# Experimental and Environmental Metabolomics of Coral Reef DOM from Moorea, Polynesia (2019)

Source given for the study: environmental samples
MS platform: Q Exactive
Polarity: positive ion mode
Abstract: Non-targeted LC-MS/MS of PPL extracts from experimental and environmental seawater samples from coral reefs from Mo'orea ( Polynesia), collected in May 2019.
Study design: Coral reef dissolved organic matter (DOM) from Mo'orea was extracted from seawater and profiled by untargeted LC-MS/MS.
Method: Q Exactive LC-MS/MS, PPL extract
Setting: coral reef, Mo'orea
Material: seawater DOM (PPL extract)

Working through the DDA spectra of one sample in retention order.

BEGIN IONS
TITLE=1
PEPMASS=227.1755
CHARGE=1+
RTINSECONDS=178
83.0493 3
83.0857 4 C6H11+ (loss of C6H12N2O2)
87.0442 5 C4H7O2+ (loss of C8H16N2)
93.0700 3
95.0493 2
97.0649 3
100.1122 100 C6H14N+ (loss of C6H9NO2)
105.0700 2
107.0856 3
109.0650 3
119.0856 2
121.0648 3
121.1012 2
123.0805 3
135.0805 3
145.1014 2
149.0602 2
149.0963 3
163.0754 4
167.0701 3
181.0860 5
191.0705 2
191.1064 3
195.0483 3
209.0810 3
209.1181 2
209.1651 33 C12H21N2O+ (loss of H2O)
227.1756 50 C12H23N2O2+ precursor
END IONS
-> The ion is C12H23N2O2+.

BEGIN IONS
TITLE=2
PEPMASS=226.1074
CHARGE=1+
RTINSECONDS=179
81.0687 7
108.0795 19
109.0635 23
123.0805 34 C8H11O+ (loss of C3H5NO3)
124.0759 14 C7H10NO+ (loss of C4H6O3)
126.0551 41 C6H8NO2+ (loss of C5H8O2)
126.0914 45 C7H12NO+ (loss of C4H4O3)
127.0756 9 C7H11O2+ (loss of C4H5NO2)
134.0599 9 C8H8NO+ (loss of C3H8O3)
137.0598 44 C8H9O2+ (loss of C3H7NO2)
138.0914 15 C8H12NO+ (loss of C3H4O3)
140.0707 8 C7H10NO2+ (loss of C4H6O2)
152.0707 50 C8H10NO2+ (loss of C3H6O2)
162.0903 7
166.0862 28 C9H12NO2+ (loss of C2H4O2)
166.1228 10
167.0704 12 C9H11O3+ (loss of C2H5NO)
168.0657 12 C8H10NO3+ (loss of C3H6O)
176.0344 15
180.1011 17 C10H14NO2+ (loss of CH2O2)
184.0969 18 C9H14NO3+ (loss of C2H2O)
194.0449 80
194.0814 6 C10H12NO3+ (loss of CH4O)
208.0612 18
208.0969 85 C11H14NO3+ (loss of H2O)
208.1332 16
209.0809 12 C11H13O4+ (loss of NH3)
226.1065 100 C11H16NO4+ precursor
END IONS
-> Likely formula C11H15NO4 ([M+H]+, ion C11H16NO4+).

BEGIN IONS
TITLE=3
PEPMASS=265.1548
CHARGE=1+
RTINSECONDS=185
95.0491 1
105.0700 1
107.0857 1
109.0648 1
119.0856 2
124.0758 2
131.0858 2
133.1014 1
138.1027 1
145.1013 2
159.0806 2
159.1170 1
173.0958 2
174.0916 1
176.1069 2
201.0899 2
202.0868 2
203.1201 2
206.1176 1
219.1136 3 C12H15N2O2+ (loss of C2H6O)
219.1498 14 C13H19N2O+ (loss of CH2O2)
220.0968 2
229.1348 5
247.1097 10
247.1444 64 C14H19N2O2+ (loss of H2O)
248.0914 2
248.1283 3 C14H18NO3+ (loss of NH3)
265.1554 100 C14H21N2O3+ precursor
END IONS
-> The ion is C14H21N2O3+.

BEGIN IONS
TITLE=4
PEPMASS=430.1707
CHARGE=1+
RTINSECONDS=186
97.0284 18 C5H5O2+
111.0440 19 C6H7O2+
241.1226 19 C16H17O2+ (loss of C3H11NO8)
243.1021 21
257.1178 19 C16H17O3+ (loss of C3H11NO7)
271.0970 21 C16H15O4+ (loss of C3H13NO6)
285.1125 34 C17H17O4+ (loss of C2H11NO6)
287.1281 20 C17H19O4+ (loss of C2H9NO6)
289.1074 25 C16H17O5+ (loss of C3H11NO5)
303.0867 20 C16H15O6+ (loss of C3H13NO4)
303.1230 33 C17H19O5+ (loss of C2H9NO5)
313.1075 37 C18H17O5+ (loss of CH11NO5)
321.0977 19 C16H17O7+ (loss of C3H11NO3)
331.0815 27 C17H15O7+ (loss of C2H13NO3)
331.1181 65 C18H19O6+ (loss of CH9NO4)
349.0917 43 C17H17O8+ (loss of C2H11NO2)
349.1290 66 C18H21O7+ (loss of CH7NO3)
359.1129 53 C19H19O7+ (loss of H9NO3)
359.1502 19
367.1027 35 C17H19O9+ (loss of C2H9NO)
367.1402 31
377.0850 31
377.1237 96 C19H21O8+ (loss of 2 H2O + NH3)
377.1619 21
395.0958 48
395.1346 100 C19H23O9+ (loss of H2O + NH3)
413.1048 20
413.1517 35
END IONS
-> Likely formula C19H24O10 ([M+NH4]+, ion C19H28NO10+).

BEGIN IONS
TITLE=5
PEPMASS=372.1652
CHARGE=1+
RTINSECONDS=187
172.0971 24 C8H14NO3+
173.0961 20 C12H13O+ (loss of C5H13NO7)
201.0910 21 C13H13O2+ (loss of C4H13NO6)
203.1065 20 C13H15O2+ (loss of C4H11NO6)
217.0862 20
227.1067 21 C15H15O2+ (loss of C2H11NO6)
229.1222 20 C15H17O2+ (loss of C2H9NO6)
231.1008 20 C14H15O3+ (loss of C3H11NO5)
237.1248 20
245.0809 22 C14H13O4+ (loss of C3H13NO4)
245.1174 28 C15H17O3+ (loss of C2H9NO5)
255.1022 23 C16H15O3+ (loss of CH11NO5)
263.0917 22 C14H15O5+ (loss of C3H11NO3)
273.0765 24 C15H13O5+ (loss of C2H13NO3)
273.1125 51 C16H17O4+ (loss of CH9NO4)
291.0868 44 C15H15O6+ (loss of C2H11NO2)
291.1233 54 C16H19O5+ (loss of CH7NO3)
301.1074 38 C17H17O5+ (loss of H9NO3)
309.0973 39 C15H17O7+ (loss of C2H9NO)
309.1338 28 C16H21O6+ (loss of CH5NO2)
319.0817 36
319.1182 77 C17H19O6+ (loss of 2 H2O + NH3)
336.1090 25
337.0920 69
337.1292 100 C17H21O7+ (loss of H2O + NH3)
354.1187 27
355.1031 44
355.1407 52
END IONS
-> The ion is C17H26NO8+.

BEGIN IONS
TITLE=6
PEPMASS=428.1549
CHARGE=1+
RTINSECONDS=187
97.0649 17 C6H9O+
99.0442 18 C5H7O2+
111.0441 20 C6H7O2+
113.0598 20 C6H9O2+
115.0755 18 C6H11O2+
133.0862 21 C6H13O3+
151.0967 25 C6H15O4+
255.1021 20 C16H15O3+ (loss of C3H11NO7)
257.1170 18 C16H17O3+ (loss of C3H9NO7)
283.0970 22 C17H15O4+ (loss of C2H11NO6)
285.1126 19 C17H17O4+ (loss of C2H9NO6)
287.0923 17 C16H15O5+ (loss of C3H11NO5)
301.1075 32 C17H17O5+ (loss of C2H9NO5)
311.0918 20 C18H15O5+ (loss of CH11NO5)
311.1286 17
319.1183 20 C17H19O6+ (loss of C2H7NO4)
329.1027 40 C18H17O6+ (loss of CH9NO4)
329.1393 28
347.1133 60 C18H19O7+ (loss of CH7NO3)
347.1500 20
357.0973 22 C19H17O7+ (loss of H9NO3)
357.1341 24
365.1248 38
375.1079 69 C19H19O8+ (loss of 2 H2O + NH3)
375.1454 39
393.1195 100 C19H21O9+ (loss of H2O + NH3)
393.1564 27
411.1283 55 C19H23O10+ (loss of NH3)
END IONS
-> The ion is C19H26NO10+.

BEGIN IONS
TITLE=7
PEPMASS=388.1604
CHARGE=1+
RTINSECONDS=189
201.0912 17 C13H13O2+ (loss of C4H13NO7)
215.1068 20 C14H15O2+ (loss of C3H11NO7)
217.0861 18
219.1015 17 C13H15O3+ (loss of C4H11NO6)
243.1021 32 C15H15O3+ (loss of C2H11NO6)
245.1175 20 C15H17O3+ (loss of C2H9NO6)
247.0971 24 C14H15O4+ (loss of C3H11NO5)
261.0764 19 C14H13O5+ (loss of C3H13NO4)
261.1125 31 C15H17O4+ (loss of C2H9NO5)
271.0969 29 C16H15O4+ (loss of CH11NO5)
275.0916 19 C15H15O5+ (loss of C2H11NO4)
289.0714 19 C15H13O6+ (loss of C2H13NO3)
289.1073 60 C16H17O5+ (loss of CH9NO4)
289.1433 20
293.1022 21 C15H17O6+ (loss of C2H9NO3)
307.0816 34 C15H15O7+ (loss of C2H11NO2)
307.1179 66 C16H19O6+ (loss of CH7NO3)
317.1022 48 C17H17O6+ (loss of H9NO3)
317.1389 25
325.0919 26 C15H17O8+ (loss of C2H9NO)
325.1286 33 C16H21O7+ (loss of CH5NO2)
335.0760 27
335.1129 94 C17H19O7+ (loss of 2 H2O + NH3)
335.1498 31
353.0863 43
353.1238 100 C17H21O8+ (loss of H2O + NH3)
371.0967 16
371.1343 36 C17H23O9+ (loss of NH3)
END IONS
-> Likely formula C17H22O9 ([M+NH4]+, ion C17H26NO9+). Class: Prenol lipids.

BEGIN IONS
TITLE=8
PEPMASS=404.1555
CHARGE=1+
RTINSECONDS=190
173.0963 17 C12H13O+
217.0860 24 C13H13O3+ (loss of C4H13NO7)
219.1015 18 C13H15O3+ (loss of C4H11NO7)
231.1017 21 C14H15O3+ (loss of C3H11NO7)
233.1171 17 C14H17O3+ (loss of C3H9NO7)
245.0808 19 C14H13O4+ (loss of C3H13NO6)
259.0970 33 C15H15O4+ (loss of C2H11NO6)
261.1122 20 C15H17O4+ (loss of C2H9NO6)
263.0916 22 C14H15O5+ (loss of C3H11NO5)
277.1074 38 C15H17O5+ (loss of C2H9NO5)
287.0917 29 C16H15O5+ (loss of CH11NO5)
287.1280 23
291.0866 17 C15H15O6+ (loss of C2H11NO4)
295.1179 22 C15H19O6+ (loss of C2H7NO4)
305.1022 65 C16H17O6+ (loss of CH9NO4)
305.1384 31
309.0973 27 C15H17O7+ (loss of C2H9NO3)
315.1234 17
323.0759 17 C15H15O8+ (loss of C2H11NO2)
323.1130 74 C16H19O7+ (loss of CH7NO3)
333.0970 51 C17H17O7+ (loss of H9NO3)
333.1342 40
341.1237 41 C16H21O8+ (loss of CH5NO2)
351.1075 100 C17H19O8+ (loss of 2 H2O + NH3)
351.1447 41
369.1183 93 C17H21O9+ (loss of H2O + NH3)
369.1556 23
387.1248 25
END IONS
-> Likely formula C17H22O10 ([M+NH4]+, ion C17H26NO10+).

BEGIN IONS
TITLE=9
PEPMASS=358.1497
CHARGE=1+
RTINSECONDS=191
103.0391 16 C4H7O3+
187.1119 13 C13H15O+ (loss of C3H9NO7)
189.0911 17 C12H13O2+ (loss of C4H11NO6)
203.1064 16 C13H15O2+ (loss of C3H9NO6)
213.0913 14 C14H13O2+ (loss of C2H11NO6)
215.1069 17 C14H15O2+ (loss of C2H9NO6)
217.0864 16 C13H13O3+ (loss of C3H11NO5)
231.1017 33 C14H15O3+ (loss of C2H9NO5)
233.1174 15 C14H17O3+ (loss of C2H7NO5)
235.0967 14 C13H15O4+ (loss of C3H9NO4)
249.1120 19 C14H17O4+ (loss of C2H7NO4)
259.0970 37 C15H15O4+ (loss of CH9NO4)
259.1331 18
263.0922 15 C14H15O5+ (loss of C2H9NO3)
277.1075 59 C15H17O5+ (loss of CH7NO3)
287.0916 23 C16H15O5+ (loss of H9NO3)
287.1278 18
294.0986 16
295.1182 38 C15H19O6+ (loss of CH5NO2)
305.1026 62 C16H17O6+ (loss of 2 H2O + NH3)
305.1389 30
322.1307 13
323.0759 18
323.1133 100 C16H19O7+ (loss of H2O + NH3)
323.1493 28
340.1033 15
340.1401 17 C16H22NO7+ (loss of H2O)
341.1230 59 C16H21O8+ (loss of NH3)
END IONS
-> The ion is C16H24NO8+.

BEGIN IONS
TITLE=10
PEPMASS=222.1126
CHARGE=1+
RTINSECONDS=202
162.0908 2
175.0630 13 C10H9NO2+•
176.0706 15 C10H10NO2+ (loss of C2H6O)
176.1065 7 C11H14NO+ (loss of CH2O2)
176.1429 2
178.0862 3
190.1227 2
194.0812 2
194.1176 3
204.0660 4
204.1021 95 C12H14NO2+ (loss of H2O)
204.1372 9
205.0487 2
222.1124 100 C12H16NO3+ precursor
END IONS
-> The ion is C12H16NO3+.

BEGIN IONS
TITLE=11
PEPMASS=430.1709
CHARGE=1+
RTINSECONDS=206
141.0548 24 C7H9O3+
215.1068 21 C14H15O2+
243.1022 19
257.1173 22 C16H17O3+ (loss of C3H11NO7)
271.0969 19 C16H15O4+ (loss of C3H13NO6)
285.1125 33 C17H17O4+ (loss of C2H11NO6)
287.1280 20 C17H19O4+ (loss of C2H9NO6)
289.1070 17 C16H17O5+ (loss of C3H11NO5)
303.0867 18 C16H15O6+ (loss of C3H13NO4)
303.1230 38 C17H19O5+ (loss of C2H9NO5)
313.1074 31 C18H17O5+ (loss of CH11NO5)
313.1438 17
317.1026 18 C17H17O6+ (loss of C2H11NO4)
331.1178 61 C18H19O6+ (loss of CH9NO4)
331.1547 21
335.1129 22 C17H19O7+ (loss of C2H9NO3)
349.0914 29 C17H17O8+ (loss of C2H11NO2)
349.1288 71 C18H21O7+ (loss of CH7NO3)
359.1126 47 C19H19O7+ (loss of H9NO3)
359.1503 26
367.1019 24 C17H19O9+ (loss of C2H9NO)
367.1401 32 C18H23O8+ (loss of CH5NO2)
377.0847 21
377.1235 87 C19H21O8+ (loss of 2 H2O + NH3)
377.1615 26
395.0952 26
395.1340 100 C19H23O9+ (loss of H2O + NH3)
413.1488 31
END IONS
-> Likely formula C19H24O10 ([M+NH4]+, ion C19H28NO10+).

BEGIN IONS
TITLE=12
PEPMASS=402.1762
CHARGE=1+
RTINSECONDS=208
215.1068 27 C14H15O2+ (loss of C4H13NO7)
229.0868 24
229.1221 22 C15H17O2+ (loss of C3H11NO7)
231.1019 28
243.1025 26 C15H15O3+ (loss of C3H13NO6)
247.0966 25
257.1175 38 C16H17O3+ (loss of C2H11NO6)
259.0971 23 C15H15O4+ (loss of C3H13NO5)
261.1125 24 C15H17O4+ (loss of C3H11NO5)
275.0919 36 C15H15O5+ (loss of C3H13NO4)
275.1279 32 C16H19O4+ (loss of C2H9NO5)
285.1123 35 C17H17O4+ (loss of CH11NO5)
293.1023 24 C15H17O6+ (loss of C3H11NO3)
303.0866 38 C16H15O6+ (loss of C2H13NO3)
303.1230 70 C17H19O5+ (loss of CH9NO4)
307.1179 24 C16H19O6+ (loss of C2H9NO3)
321.0970 63 C16H17O7+ (loss of C2H11NO2)
321.1336 65 C17H21O6+ (loss of CH7NO3)
331.0812 22
331.1178 62 C18H19O6+ (loss of H9NO3)
339.1077 47 C16H19O8+ (loss of C2H9NO)
339.1445 26 C17H23O7+ (loss of CH5NO2)
349.0914 64
349.1287 100 C18H21O7+ (loss of 2 H2O + NH3)
367.1022 92
367.1396 95 C18H23O8+ (loss of H2O + NH3)
385.1128 37
385.1502 31 C18H25O9+ (loss of NH3)
END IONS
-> Likely formula C18H24O9 ([M+NH4]+, ion C18H28NO9+).

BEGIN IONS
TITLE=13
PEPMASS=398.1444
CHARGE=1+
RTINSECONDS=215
75.0443 23 C3H7O2+
83.0493 29 C5H7O+
97.0648 20 C6H9O+
101.0598 35 C5H9O2+
113.0598 25 C6H9O2+
131.0704 21 C6H11O3+
227.1072 21 C15H15O2+ (loss of C3H9NO7)
257.1176 20 C16H17O3+ (loss of C2H7NO6)
271.0970 31 C16H15O4+ (loss of C2H9NO5)
271.1330 28 C17H19O3+ (loss of CH5NO6)
273.1125 22 C16H17O4+ (loss of C2H7NO5)
289.1065 20 C16H17O5+ (loss of C2H7NO4)
299.0919 28 C17H15O5+ (loss of CH9NO4)
299.1279 48
317.1026 53 C17H17O6+ (loss of CH7NO3)
317.1391 50
327.1229 36
335.1133 50 C17H19O7+ (loss of CH5NO2)
335.1505 27
345.0969 47 C18H17O7+ (loss of 2 H2O + NH3)
345.1342 72
362.1254 26
363.1081 100 C18H19O8+ (loss of H2O + NH3)
363.1455 86
380.1322 51
381.1194 64 C18H21O9+ (loss of NH3)
381.1567 56
398.1449 27 C18H24NO9+ precursor
END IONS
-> The ion is C18H24NO9+.

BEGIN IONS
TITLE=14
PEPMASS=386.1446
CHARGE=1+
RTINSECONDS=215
111.0441 22 C6H7O2+
215.1072 25 C14H15O2+ (loss of C3H9NO7)
217.0863 18 C13H13O3+ (loss of C4H11NO6)
217.1224 19 C14H17O2+ (loss of C3H7NO7)
231.1016 24 C14H15O3+ (loss of C3H9NO6)
241.1228 24 C16H17O2+ (loss of CH7NO7)
243.1019 22 C15H15O3+ (loss of C2H9NO6)
245.1176 23 C15H17O3+ (loss of C2H7NO6)
259.0972 34 C15H15O4+ (loss of C2H9NO5)
259.1331 22 C16H19O3+ (loss of CH5NO6)
261.1127 19 C15H17O4+ (loss of C2H7NO5)
269.1177 24
277.1075 25 C15H17O5+ (loss of C2H7NO4)
287.0919 38 C16H15O5+ (loss of CH9NO4)
287.1281 51
305.1024 64 C16H17O6+ (loss of CH7NO3)
305.1389 46
315.0864 19 C17H15O6+ (loss of H9NO3)
315.1230 42
323.1131 47 C16H19O7+ (loss of CH5NO2)
323.1495 21
333.0970 55 C17H17O7+ (loss of 2 H2O + NH3)
333.1339 80
351.1078 100 C17H19O8+ (loss of H2O + NH3)
351.1451 75
368.1350 21 C17H22NO8+ (loss of H2O)
369.1188 55 C17H21O9+ (loss of NH3)
369.1560 39
END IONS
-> The ion is C17H24NO9+.

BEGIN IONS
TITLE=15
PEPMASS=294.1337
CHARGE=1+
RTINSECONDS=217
99.0806 4 C6H11O+ (loss of C9H9NO4)
124.0760 4 C7H10NO+ (loss of C8H10O4)
155.1068 6 C9H15O2+ (loss of C6H5NO3)
188.1056 3
202.0851 3
202.1222 3
203.0572 3
204.1018 6 C12H14NO2+ (loss of C3H6O3)
216.1017 5 C13H14NO2+ (loss of C2H6O3)
230.0833 3
230.1177 15 C14H16NO2+ (loss of CH2O2 + H2O)
232.0971 9 C13H14NO3+ (loss of C2H6O2)
234.1116 3
241.1071 3
241.1445 3
247.0843 3
248.0923 6 C13H14NO4+ (loss of C2H6O)
248.1286 13 C14H18NO3+ (loss of CH2O2)
249.1280 3
258.0768 6
258.1132 7 C15H16NO3+ (loss of 2 H2O)
262.1077 6 C14H16NO4+ (loss of CH4O)
276.0880 20
276.1236 91 C15H18NO4+ (loss of H2O)
276.1583 4
276.1971 3
277.1199 4
294.1343 100 C15H20NO5+ precursor
END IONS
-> Likely formula C15H19NO5 ([M+H]+, ion C15H20NO5+).

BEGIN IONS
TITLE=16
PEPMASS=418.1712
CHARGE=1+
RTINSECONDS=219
95.0492 22 C6H7O+
111.0442 31 C6H7O2+
129.0548 30 C6H9O3+
201.1122 45 C10H17O4+
231.1015 26
245.1176 23 C15H17O3+ (loss of C3H11NO7)
259.0970 25 C15H15O4+ (loss of C3H13NO6)
273.1125 37 C16H17O4+ (loss of C2H11NO6)
275.1283 21 C16H19O4+ (loss of C2H9NO6)
277.1075 32 C15H17O5+ (loss of C3H11NO5)
291.1231 34 C16H19O5+ (loss of C2H9NO5)
301.1074 39 C17H17O5+ (loss of CH11NO5)
305.1021 27 C16H17O6+ (loss of C2H11NO4)
319.1179 75 C17H19O6+ (loss of CH9NO4)
319.1543 23
323.1130 26 C16H19O7+ (loss of C2H9NO3)
337.0916 35 C16H17O8+ (loss of C2H11NO2)
337.1286 82 C17H21O7+ (loss of CH7NO3)
347.1125 53 C18H19O7+ (loss of H9NO3)
347.1496 34
355.1023 22 C16H19O9+ (loss of C2H9NO)
355.1386 32 C17H23O8+ (loss of CH5NO2)
365.0858 22
365.1233 100 C18H21O8+ (loss of 2 H2O + NH3)
365.1613 31
383.0952 29
383.1341 93 C18H23O9+ (loss of H2O + NH3)
401.1460 24
END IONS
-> Likely formula C18H24O10 ([M+NH4]+, ion C18H28NO10+).

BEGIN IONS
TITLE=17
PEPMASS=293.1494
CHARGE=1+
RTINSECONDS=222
93.0700 5 C7H9+
95.0493 9 C6H7O+ (loss of C9H14N2O3)
107.0855 5 C8H11+ (loss of C7H10N2O4)
109.0649 5 C7H9O+ (loss of C8H12N2O3)
124.0758 7 C7H10NO+ (loss of C8H11NO3)
131.0857 4 C10H11+ (loss of C5H10N2O4)
136.0758 6 C8H10NO+ (loss of C7H11NO3)
138.0914 9 C8H12NO+ (loss of C7H9NO3)
145.1013 4 C11H13+ (loss of C4H8N2O4)
152.0707 7 C8H10NO2+ (loss of C7H11NO2)
157.1014 4 C12H13+ (loss of C3H8N2O4)
159.1169 5 C12H15+ (loss of C3H6N2O4)
161.0963 4 C11H13O+ (loss of C4H8N2O3)
173.0960 5 C12H13O+ (loss of C3H8N2O3)
187.1116 6 C13H15O+ (loss of C2H6N2O3)
202.1231 9 C13H16NO+ (loss of C2H5NO3)
204.1386 8 C13H18NO+ (loss of C2H3NO3)
229.1233 4
230.1181 9 C14H16NO2+ (loss of CH5NO2)
247.1437 11 C14H19N2O2+ (loss of CH2O2)
248.1284 28 C14H18NO3+ (loss of CH3NO)
258.1122 5 C15H16NO3+ (loss of H2O + NH3)
258.1425 4
261.1241 5 C14H17N2O3+ (loss of CH4O)
275.1022 7
275.1386 32 C15H19N2O3+ (loss of H2O)
276.1230 14 C15H18NO4+ (loss of NH3)
293.1501 100 C15H21N2O4+ precursor
END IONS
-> The ion is C15H21N2O4+.
Candidates for C15H20N2O4 [M+H]+, with the chance of each: 0.05 Bripiodionen, CC(C)C1OC(=C2C(=O)C(CC(N)=O)N=C2O)C=CC1C | 0.05 Epiderstatin, CC1CC(C)C(O)=NC1=CC(=O)CC1CC(=O)N=C(O)C1 | 0.90 not listed

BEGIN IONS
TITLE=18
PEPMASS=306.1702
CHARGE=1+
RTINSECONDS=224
96.0808 11 C6H10N+
97.0649 2 C6H9O+
109.0649 2 C7H9O+ (loss of C10H15NO3)
119.0856 2 C9H11+ (loss of C8H13NO4)
143.0703 2 C7H11O3+ (loss of C10H13NO)
173.0602 2 C11H9O2+ (loss of C6H15NO2)
179.0705 2 C10H11O3+ (loss of C7H13NO)
193.0863 3 C11H13O3+ (loss of C6H11NO)
205.0856 3 C12H13O3+ (loss of C5H11NO)
207.1017 3 C12H15O3+ (loss of C5H9NO)
214.0861 3
225.0764 3
225.1122 3 C12H17O4+ (loss of C5H7N)
228.1386 8 C15H18NO+ (loss of C2H6O3)
235.0968 2 C13H15O4+ (loss of C4H9N)
243.1228 2
253.0711 2
253.1074 8
253.1439 2 C14H21O4+ (loss of C3H3N)
256.1336 11 C16H18NO2+ (loss of CH6O2)
260.1652 4 C16H22NO2+ (loss of CH2O2)
262.1807 2 C16H24NO2+ (loss of CO2)
271.0816 3
271.1178 6
274.1440 19 C16H20NO3+ (loss of CH4O)
288.1249 4
288.1598 18 C17H22NO3+ (loss of H2O)
306.1704 100 C17H24NO4+ precursor
END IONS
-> Likely formula C17H23NO4 ([M+H]+, ion C17H24NO4+).

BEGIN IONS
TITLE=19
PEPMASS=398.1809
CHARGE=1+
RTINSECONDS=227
113.0598 20 C6H9O2+
141.0548 22 C7H9O3+
155.0704 26 C8H11O3+
159.0654 26 C7H11O4+
227.1073 20
229.1229 22 C15H17O2+ (loss of C4H11NO6)
243.1022 20
257.1175 22 C16H17O3+ (loss of C3H11NO5)
271.0968 22 C16H15O4+ (loss of C3H13NO4)
271.1330 30 C17H19O3+ (loss of C2H9NO5)
289.1077 21 C16H17O5+ (loss of C3H11NO3)
299.0918 28 C17H15O5+ (loss of C2H13NO3)
299.1283 48 C18H19O4+ (loss of CH9NO4)
317.1023 46 C17H17O6+ (loss of C2H11NO2)
317.1391 57 C18H21O5+ (loss of CH7NO3)
327.1230 41 C19H19O5+ (loss of H9NO3)
335.1130 47 C17H19O7+ (loss of C2H9NO)
335.1501 31 C18H23O6+ (loss of CH5NO2)
345.0968 35
345.1338 80 C19H21O6+ (loss of 2 H2O + NH3)
362.1223 20
363.1077 79
363.1450 100 C19H23O7+ (loss of H2O + NH3)
380.1353 37
380.1722 22
381.1183 57
381.1566 62
398.1826 36 C19H28NO8+ precursor
END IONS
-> Likely formula C19H24O8 ([M+NH4]+, ion C19H28NO8+).

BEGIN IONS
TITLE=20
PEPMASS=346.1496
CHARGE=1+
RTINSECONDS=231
161.0962 15 C11H13O+ (loss of C4H11NO7)
163.0755 14 C10H11O2+ (loss of C5H13NO6)
173.0961 14 C12H13O+ (loss of C3H11NO7)
175.1118 13 C12H15O+ (loss of C3H9NO7)
177.0911 20 C11H13O2+ (loss of C4H11NO6)
191.1065 21 C12H15O2+ (loss of C3H9NO6)
201.0909 16 C13H13O2+ (loss of C2H11NO6)
203.1065 14 C13H15O2+ (loss of C2H9NO6)
205.0860 24 C12H13O3+ (loss of C3H11NO5)
219.1019 34 C13H15O3+ (loss of C2H9NO5)
221.1173 17 C13H17O3+ (loss of C2H7NO5)
223.0965 14 C12H15O4+ (loss of C3H9NO4)
229.0865 13 C14H13O3+ (loss of CH11NO5)
229.1219 14
233.0816 15 C13H13O4+ (loss of C2H11NO4)
237.1120 23 C13H17O4+ (loss of C2H7NO4)
247.0966 46 C14H15O4+ (loss of CH9NO4)
247.1332 20
251.0916 22 C13H15O5+ (loss of C2H9NO3)
265.1072 74 C14H17O5+ (loss of CH7NO3)
275.0917 30 C15H15O5+ (loss of H9NO3)
275.1277 25
283.1179 49 C14H19O6+ (loss of CH5NO2)
293.1020 70 C15H17O6+ (loss of 2 H2O + NH3)
293.1384 40
311.1125 100 C15H19O7+ (loss of H2O + NH3)
311.1487 32
329.1228 45 C15H21O8+ (loss of NH3)
END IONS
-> Likely formula C15H20O8 ([M+NH4]+, ion C15H24NO8+).
